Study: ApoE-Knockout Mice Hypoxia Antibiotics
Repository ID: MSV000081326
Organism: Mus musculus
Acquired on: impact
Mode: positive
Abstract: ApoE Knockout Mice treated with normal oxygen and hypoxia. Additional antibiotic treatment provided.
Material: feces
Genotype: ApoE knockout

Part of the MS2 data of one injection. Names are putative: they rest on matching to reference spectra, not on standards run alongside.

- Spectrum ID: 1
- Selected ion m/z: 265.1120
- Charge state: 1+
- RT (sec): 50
  113.028, 10
  122.073, 100 = C6H8N3+ (loss of C6H9NOS)
  123.076, 17
  124.082, 13
  142.066, 8 = C10H8N+ (loss of C2H9N3OS)
  144.049, 43 = C6H10NOS+ (loss of C6H7N3)
  146.046, 10
  146.063, 22 = C6H12NOS+ (loss of C6H5N3)
  147.091, 9 = C9H11N2+ (loss of C3H6N2OS)
  194.055, 10
The ion is C12H17N4OS+. Class: Diazines. Confidence 0.99.

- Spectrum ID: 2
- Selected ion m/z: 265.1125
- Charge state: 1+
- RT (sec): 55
  81.042, 6
  110.073, 5
  113.031, 6
  119.053, 5
  122.072, 100 = C6H8N3+ (loss of C6H9NOS)
  123.074, 10
  126.038, 12 = C6H8NS+ (loss of C6H9N3O)
  144.049, 58 = C6H10NOS+ (loss of C6H7N3)
  145.053, 8
  146.040, 5
Formula C12H17N4OS, ion [M]+. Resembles Thiamine (Cc1ncc(C[n+]2csc(CCO)c2C)c(=N)[nH]1) but not peak for peak; possibly an isomer. (Organoheterocyclic compounds > Diazines)

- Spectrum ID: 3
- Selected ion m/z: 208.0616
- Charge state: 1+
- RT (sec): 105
  84.083, 9
  89.038, 8 = C7H5+ (loss of C3H5NO4)
  107.044, 6
  116.050, 36 = C8H6N+ (loss of C2H4O4)
  134.063, 23
  144.046, 43 = C9H6NO+ (loss of CH2O2 + H2O)
  148.041, 11 = C8H6NO2+ (loss of C2H4O2)
  162.056, 100 = C9H8NO2+ (loss of CH2O2)
  163.060, 10
  178.058, 8
Likely formula C10H9NO4 ([M+H]+, ion C10H10NO4+). Class: Indoles and derivatives. Confidence 0.95.
Ranked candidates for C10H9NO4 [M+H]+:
- 2-(7-hydroxy-2-oxo-1,3-dihydroindol-3-yl)acetic acid, O=C(O)CC1C(=O)Nc2c(O)cccc21 (0.14)
- 2-(6-hydroxy-2-oxo-1,3-dihydroindol-3-yl)acetic acid, O=C(O)CC1C(=O)Nc2cc(O)ccc21 (0.05)
- 2-(5-hydroxy-2-oxo-1,3-dihydroindol-3-yl)acetic acid, O=C(O)CC1C(=O)Nc2ccc(O)cc21 (in silico) (0.03)
- not listed (0.78)

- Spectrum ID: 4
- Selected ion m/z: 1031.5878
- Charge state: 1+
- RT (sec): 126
  126.022, 7 = C2H8NO3S+
  337.252, 6
  355.263, 6
  462.267, 28
  463.270, 8
  480.278, 100
  481.281, 25
  482.279, 6
  498.287, 9
  516.298, 5
The ion is C52H91N2O14S2+. Class: Steroids and steroid derivatives. Confidence 1.00.
Ranked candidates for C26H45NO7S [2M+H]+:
- taurohyocholic acid, CC(CCC(=O)NCCS(=O)(=O)O)C1CCC2C3C(O)C(O)C4CC(O)CCC4(C)C3CCC12C (0.30)
- not listed (0.70)

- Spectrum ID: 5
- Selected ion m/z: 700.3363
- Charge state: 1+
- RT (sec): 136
  180.102, 99 = C10H14NO2+
  243.150, 20 = C15H19N2O+
  267.174, 14
  285.091, 18
  285.160, 33
  287.106, 60
  303.169, 47
  410.174, 100
  411.177, 26
  575.250, 31
Likely formula C35H49N5O8S ([M+H]+, ion C35H50N5O8S+). Class: Tetrapyrroles and derivatives. Confidence 0.91.
Ranked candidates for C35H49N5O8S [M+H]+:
- CCC1=C(C)C(Cc2[nH]c(Cc3[nH]c(CC4NC(=O)C(C)=C4CC)c(C)c3CCC(=O)O)c(CCC(=O)NCCS(=O)(=O)O)c2C)NC1=O (in silico) (0.06)
- CCC1=C(C)C(Cc2[nH]c(Cc3[nH]c(CC4NC(=O)C(C)=C4CC)c(C)c3CCC(=O)NCCS(=O)(=O)O)c(CCC(=O)O)c2C)NC1=O (in silico) (0.05)
- not listed (0.89)

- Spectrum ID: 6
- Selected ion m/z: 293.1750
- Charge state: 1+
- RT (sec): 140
  107.085, 47 = C8H11+ (loss of C9H14O4)
  109.103, 38
  123.044, 56 = C7H7O2+ (loss of C10H18O2)
  147.080, 38 = C10H11O+ (loss of C7H14O3)
  159.117, 39 = C12H15+ (loss of C5H10O4)
  171.118, 100 = C13H15+ (loss of C4H10O4)
  173.132, 41 = C13H17+ (loss of C4H8O4)
  211.147, 39
  229.157, 76
  247.169, 46 = C16H23O2+ (loss of CH2O2)
Likely formula C17H24O4 ([M+H]+, ion C17H25O4+). Confidence 0.93.
Ranked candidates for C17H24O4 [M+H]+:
- Aquilarabietic acid K, CC1(C(=O)O)CCCC2(C)C3CCC(=O)CC3C(=O)CC12 (0.37)
- CC1(C(=O)O)CCCC2(C)C3CCC(=O)C(O)=C3CCC12 (0.06)
- CC1(C(=O)O)CCCC2(C)C1CCC13OC1C(=O)CCC23 (0.04)
- not listed (0.53)

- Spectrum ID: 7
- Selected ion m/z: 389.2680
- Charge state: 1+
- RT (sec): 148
  145.102, 62 = C11H13+
  147.117, 51 = C11H15+
  159.117, 91 = C12H15+
  185.133, 53 = C14H17+
  199.149, 57 = C15H19+ (loss of C9H18O4)
  235.150, 54
  317.226, 48 = C24H29+ (loss of H8O4)
  335.236, 100 = C24H31O+ (loss of 3 H2O)
  353.247, 90 = C24H33O2+ (loss of 2 H2O)
  355.262, 78
The ion is C24H37O4+. Class: Steroids and steroid derivatives. Confidence 1.00.

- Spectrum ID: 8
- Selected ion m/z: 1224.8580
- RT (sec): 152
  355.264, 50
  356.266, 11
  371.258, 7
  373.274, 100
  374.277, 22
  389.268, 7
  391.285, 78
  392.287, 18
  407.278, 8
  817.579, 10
No confident match or formula.

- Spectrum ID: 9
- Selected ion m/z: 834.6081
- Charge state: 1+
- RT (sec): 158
  337.252, 2
  355.264, 66 = C24H35O2+
  356.267, 13
  373.275, 100 = C24H37O3+
  374.278, 20
  375.281, 3
  391.284, 6 = C24H39O4+
  426.321, 15 = C24H44NO5+
  427.324, 4
  431.276, 2
The ion is C48H84NO10+. Class: Steroids and steroid derivatives. Confidence 0.97.

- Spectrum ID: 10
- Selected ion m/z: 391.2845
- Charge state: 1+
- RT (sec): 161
  105.070, 32 = C8H9+
  107.085, 27 = C8H11+
  119.085, 26 = C9H11+
  133.101, 40 = C10H13+
  145.102, 40 = C11H13+
  147.118, 53 = C11H15+
  159.118, 43 = C12H15+
  161.133, 47 = C12H17+
  213.164, 38 = C16H21+ (loss of C8H18O4)
  355.262, 100 = C24H35O2+ (loss of 2 H2O)
Likely formula C24H38O4 ([M+H]+, ion C24H39O4+). Class: Steroids and steroid derivatives. Confidence 0.78.
Ranked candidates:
- CC(CCC(=O)O)C1CCC2C3CC(=O)C4CC(O)CCC4(C)C3CCC12C as [M+H]+ (0.16)
- 3beta,7beta-Dihydroxychol-5-en-24-oic Acid, CC(CCC(=O)O)C1CCC2C3C(O)C=C4CC(O)CCC4(C)C3CCC12C as [M+H]+ (0.06)
- Muricholic acid, CC(CCC(=O)O)C1CCC2C3C(O)C(O)C4CC(O)CCC4(C)C3CCC12C as [M+H-H2O]+ (0.04)
- 12alpha-hydroxy-3-oxo-5beta-cholan-24-oate, CC(CCC(=O)O)C1CCC2C3CCC4CC(=O)CCC4(C)C3CC(O)C12C as [M+H]+ (0.04)
- not listed (0.70)

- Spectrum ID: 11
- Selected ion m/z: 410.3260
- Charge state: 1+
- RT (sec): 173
  133.103, 21 = C10H13+
  135.116, 21
  147.118, 26 = C11H15+
  175.148, 23 = C13H19+
  195.140, 28 = C12H19O2+
  215.179, 22 = C16H23+ (loss of C8H21NO4)
  337.253, 23
  355.263, 47
  357.278, 100 = C24H37O2+ (loss of 2 H2O + NH3)
  358.279, 20
Deoxycholic acid, CC(CCC(=O)O)C1CCC2C3CCC4CC(O)CCC4(C)C3CC(O)C12C or a close isomer (C24H40O4, [M+NH4]+). Class: Steroids and steroid derivatives. Confidence 0.91.
Ranked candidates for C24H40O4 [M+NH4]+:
- Deoxycholic acid, CC(CCC(=O)O)C1CCC2C3CCC4CC(O)CCC4(C)C3CC(O)C12C (0.30)
- 3beta,4beta-Dihydroxy-5beta-cholan-24-oic acid, CC(CCC(=O)O)C1CCC2C3CCC4C(O)C(O)CCC4(C)C3CCC12C (0.10)
- CC(CCC(=O)O)C1CCC2C3CCC4CC(O)CCC4(C)C3C(O)CC12C (0.09)
- Hyodeoxycholic acid, CC(CCC(=O)O)C1CCC2C3CC(O)C4CC(O)CCC4(C)C3CCC12C (0.08)
- not listed (0.43)

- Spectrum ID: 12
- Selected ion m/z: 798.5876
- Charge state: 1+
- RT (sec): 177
  309.258, 18 = C23H33+
  310.262, 4
  337.253, 8 = C24H33O+
  355.264, 40 = C24H35O2+
  356.267, 9
  373.275, 87 = C24H37O3+
  374.277, 17
  391.285, 100 = C24H39O4+
  392.288, 20
  413.266, 7
The ion is C48H80NO8+. This ion alone may not settle the call. Confidence 0.92.

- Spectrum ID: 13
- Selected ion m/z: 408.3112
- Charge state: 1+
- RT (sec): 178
  145.102, 50 = C11H13+
  149.133, 19 = C11H17+
  199.148, 21 = C15H19+
  201.165, 16 = C15H21+
  215.180, 24 = C16H23+ (loss of C8H19NO4)
  309.258, 100 = C23H33+ (loss of CH9NO4)
  310.261, 26
  337.253, 34 = C24H33O+ (loss of H9NO3)
  355.264, 78 = C24H35O2+ (loss of 2 H2O + NH3)
  373.272, 16 = C24H37O3+ (loss of H2O + NH3)
Formula C24H38O4, ion [M+NH4]+. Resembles 12-Ketolithocholic acid (CC(CCC(=O)O)C1CCC2C3CCC4CC(O)CCC4(C)C3CC(=O)C12C) but not peak for peak; possibly an isomer. Class: Steroids and steroid derivatives.

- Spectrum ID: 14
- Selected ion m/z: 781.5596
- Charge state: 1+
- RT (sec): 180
  309.258, 69 = C23H33+
  310.262, 17
  325.252, 22 = C23H33O+
  337.252, 21 = C24H33O+
  355.263, 99 = C24H35O2+
  356.267, 25
  371.258, 43 = C24H35O3+
  373.273, 100 = C24H37O3+
  374.275, 25
  391.284, 39 = C24H39O4+
The ion is C48H77O8+. Class: Steroids and steroid derivatives. Confidence 0.95.

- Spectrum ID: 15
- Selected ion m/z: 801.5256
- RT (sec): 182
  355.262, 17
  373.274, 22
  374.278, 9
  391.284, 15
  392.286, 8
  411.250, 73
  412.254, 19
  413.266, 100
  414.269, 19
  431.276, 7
Unknown.

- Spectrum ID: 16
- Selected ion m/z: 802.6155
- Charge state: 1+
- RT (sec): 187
  355.263, 10 = C24H35O2+
  356.266, 5
  357.279, 100 = C24H37O2+
  358.283, 30
  373.274, 12 = C24H37O3+
  410.325, 18
  411.250, 20
  412.253, 6
  413.266, 9
  415.283, 7 = C26H39O4+
The ion is C48H84NO8+. This ion alone may not settle the call. Confidence 0.97.

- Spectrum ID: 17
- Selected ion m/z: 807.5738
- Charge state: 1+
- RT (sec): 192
  357.277, 7
  358.281, 6
  359.286, 1
  415.282, 100 = C24H40NaO4+
  416.285, 26
  417.289, 3
  433.292, 23
  434.296, 7
  608.414, 1
  608.921, 2
The ion is C48H80NaO8+. Class: Steroids and steroid derivatives. Confidence 0.97.

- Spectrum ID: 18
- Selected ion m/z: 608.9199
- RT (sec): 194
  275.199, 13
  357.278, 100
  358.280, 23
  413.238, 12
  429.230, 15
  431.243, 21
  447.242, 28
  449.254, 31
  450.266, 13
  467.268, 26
No confident match or formula.

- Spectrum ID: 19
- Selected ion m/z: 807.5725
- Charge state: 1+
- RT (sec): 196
  357.279, 5
  358.284, 4
  359.285, 2
  413.266, 80 = C24H38NaO4+
  414.269, 26
  415.282, 100 = C24H40NaO4+
  416.286, 27
  417.288, 6
  433.292, 25
  434.296, 7
The ion is C48H80NaO8+. Class: Steroids and steroid derivatives. Confidence 1.00.

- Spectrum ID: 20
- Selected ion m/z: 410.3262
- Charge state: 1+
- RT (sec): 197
  147.117, 21 = C11H15+
  149.133, 22 = C11H17+
  161.133, 22 = C12H17+
  215.180, 21 = C16H23+ (loss of C8H21NO4)
  221.154, 20 = C14H21O2+ (loss of C10H23NO2)
  247.170, 21
  337.252, 43
  355.262, 51
  357.278, 100 = C24H37O2+ (loss of 2 H2O + NH3)
  358.281, 25
Deoxycholic acid, CC(CCC(=O)O)C1CCC2C3CCC4CC(O)CCC4(C)C3CC(O)C12C or a close isomer (C24H40O4, [M+NH4]+). Class: Steroids and steroid derivatives. Confidence 0.90.
Ranked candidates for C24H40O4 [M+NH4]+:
- Deoxycholic acid, CC(CCC(=O)O)C1CCC2C3CCC4CC(O)CCC4(C)C3CC(O)C12C (0.15)
- Hyodeoxycholic acid, CC(CCC(=O)O)C1CCC2C3CC(O)C4CC(O)CCC4(C)C3CCC12C (0.11)
- ChenoDeoxyCholic acid, CC(CCC(=O)O)C1CCC2C3C(O)CC4CC(O)CCC4(C)C3CCC12C (0.07)
- CC1CCC2(C)C(C1)CC(O)C1C3CCC(C(C)CCC(=O)O)C3C(O)CC12 (0.06)
- CC(CCC(=O)O)C1CCC2C3CCC4CC(O)CCC4(C)C3C(O)CC12C (0.04)
- not listed (0.57)
